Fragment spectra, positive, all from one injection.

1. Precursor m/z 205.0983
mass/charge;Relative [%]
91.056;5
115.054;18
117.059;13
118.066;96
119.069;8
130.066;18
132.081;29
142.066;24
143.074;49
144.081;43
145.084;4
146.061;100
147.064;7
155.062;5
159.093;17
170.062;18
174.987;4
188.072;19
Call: [M+H]+, C11H12N2O2, NC(Cc1c[nH]c2ccccc12)C(=O)O, Tryptophan [level 2]. Class: Organoheterocyclic compounds / Indoles and derivatives. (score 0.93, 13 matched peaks). tR 53 s.

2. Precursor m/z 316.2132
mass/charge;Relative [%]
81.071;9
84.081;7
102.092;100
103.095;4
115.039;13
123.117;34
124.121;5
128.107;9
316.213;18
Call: C16H30NO5+; most likely C16H29NO5 as [M+H]+. No structure assigned. Likely class: Fatty Acyls. tR 138 s.
Ranked candidates for C16H29NO5 [M+H]+: COC(=O)CCC(=O)OCCN1C(C)(C)CC(O)CC1(C)C: 11%; CC1(C)CC(OC(=O)CCCC(=O)O)CC(C)(C)N1CCO (in silico): 3%; COC(=O)CCC(=O)OC1CC(C)(C)N(CCO)C(C)(C)C1 (in silico): 3%; other: 83%

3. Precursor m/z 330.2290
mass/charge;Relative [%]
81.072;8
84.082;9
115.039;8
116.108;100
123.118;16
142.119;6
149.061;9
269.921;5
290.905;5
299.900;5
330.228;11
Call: C17H32NO5+; most likely C17H31NO5 as [M+H]+. No structure assigned. Likely class: Fatty Acyls. tR 173 s.
Ranked candidates for C17H31NO5 [M+H]+: COCCN1C(C)(C)CC(OC(=O)CCCC(=O)O)CC1(C)C (in silico): 9%; COCCN1C(C)(C)CC(OC(=O)CCC(=O)OC)CC1(C)C (in silico): 6%; other: 85%

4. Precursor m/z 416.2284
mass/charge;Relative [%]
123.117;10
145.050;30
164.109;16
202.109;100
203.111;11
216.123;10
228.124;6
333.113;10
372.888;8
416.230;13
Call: C20H34NO8+; most likely C20H33NO8 as [M+H]+. No structure assigned. tR 178 s.
Ranked candidates for C20H33NO8 [M+H]+: COC(=O)CCC(=O)OC1CC(C)(C)N(CCOC(=O)CCC(=O)O)C(C)(C)C1 (in silico): 21%; other: 79%

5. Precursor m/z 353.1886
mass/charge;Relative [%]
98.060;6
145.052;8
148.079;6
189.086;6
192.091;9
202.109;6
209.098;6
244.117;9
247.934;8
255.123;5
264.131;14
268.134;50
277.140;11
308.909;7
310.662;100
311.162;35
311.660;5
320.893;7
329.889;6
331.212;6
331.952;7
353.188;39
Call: Unknown. tR 207 s.

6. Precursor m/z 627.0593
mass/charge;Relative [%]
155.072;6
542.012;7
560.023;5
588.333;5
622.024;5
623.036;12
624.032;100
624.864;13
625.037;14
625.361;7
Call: Not annotated. tR 221 s.

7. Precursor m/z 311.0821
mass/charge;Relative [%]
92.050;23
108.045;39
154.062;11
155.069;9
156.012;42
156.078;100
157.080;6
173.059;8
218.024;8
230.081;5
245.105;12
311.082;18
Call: Ion formula C12H15N4O4S+; adduct and structure open. Likely class: Benzene and substituted derivatives. tR 230 s.

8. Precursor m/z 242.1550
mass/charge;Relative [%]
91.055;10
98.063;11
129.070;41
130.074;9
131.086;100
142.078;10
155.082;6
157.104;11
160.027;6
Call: Ion formula C16H20NO+; adduct and structure open. tR 302 s.

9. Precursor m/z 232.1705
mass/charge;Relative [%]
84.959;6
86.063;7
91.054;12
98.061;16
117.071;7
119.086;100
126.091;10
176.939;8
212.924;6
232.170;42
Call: C15H22NO+; most likely C15H21NO as [M+H]+. No structure assigned. Likely class: Benzene and substituted derivatives. tR 320 s.

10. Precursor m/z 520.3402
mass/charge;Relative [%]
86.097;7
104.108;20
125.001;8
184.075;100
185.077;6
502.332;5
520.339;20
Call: Lipid: LPC 18:2 (C26H50NO7P, [M+H]+). tR 372 s.

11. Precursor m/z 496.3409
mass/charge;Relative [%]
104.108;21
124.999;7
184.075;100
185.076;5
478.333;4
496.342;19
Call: Lipid: LPC 16:0 (C24H50NO7P, [M+H]+). tR 384 s.

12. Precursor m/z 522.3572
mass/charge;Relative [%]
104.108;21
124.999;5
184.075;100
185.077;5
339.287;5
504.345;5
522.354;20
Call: LPC 18:1, C26H52NO7P, [M+H]+; lysophosphatidylcholine by its class-specific fragments. tR 394 s.

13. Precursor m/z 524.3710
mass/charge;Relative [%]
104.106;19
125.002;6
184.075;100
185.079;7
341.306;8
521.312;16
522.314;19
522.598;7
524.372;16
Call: Level 3: LPC 18:0 | C26H54NO7P | [M+H]+. tR 422 s.

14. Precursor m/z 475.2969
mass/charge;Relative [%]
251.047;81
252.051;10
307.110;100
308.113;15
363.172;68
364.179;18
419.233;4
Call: C28H44O4P+; most likely C28H43O4P as [M+H]+. No structure assigned. Likely class: Organic phosphoric acids and derivatives. tR 466 s.
Ranked candidates for C28H43O4P [M+H]+: bis(2,4-ditert-butylphenyl) hydrogen phosphate, CC(C)(C)c1ccc(OP(=O)(O)Oc2ccc(C(C)(C)C)cc2C(C)(C)C)c(C(C)(C)C)c1: 30%; bis(2,6-ditert-butylphenyl) hydrogen phosphate, CC(C)(C)c1cccc(C(C)(C)C)c1OP(=O)(O)Oc1c(C(C)(C)C)cccc1C(C)(C)C: 7%; CC(C)(C)CC(C)(C)c1ccc(OP(=O)(O)Oc2ccc(C(C)(C)CC(C)(C)C)cc2)cc1: 4%; bis(3,5-ditert-butylphenyl) hydrogen phosphate, CC(C)(C)c1cc(OP(=O)(O)Oc2cc(C(C)(C)C)cc(C(C)(C)C)c2)cc(C(C)(C)C)c1: 3%; other: 56%

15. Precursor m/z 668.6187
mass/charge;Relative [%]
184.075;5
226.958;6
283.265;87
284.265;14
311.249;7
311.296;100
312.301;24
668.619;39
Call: Best ion formula, uncertain: C41H82NO5+. tR 544 s.

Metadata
Sample origin: Mus musculus
MS platform: impact
Preparation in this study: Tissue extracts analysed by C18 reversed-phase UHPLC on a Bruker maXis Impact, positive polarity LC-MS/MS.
Sample metadata: material: vagina; treatment: Trichomonas colonization; method: C18 RP-UHPLC positive maXis Impact
MassIVE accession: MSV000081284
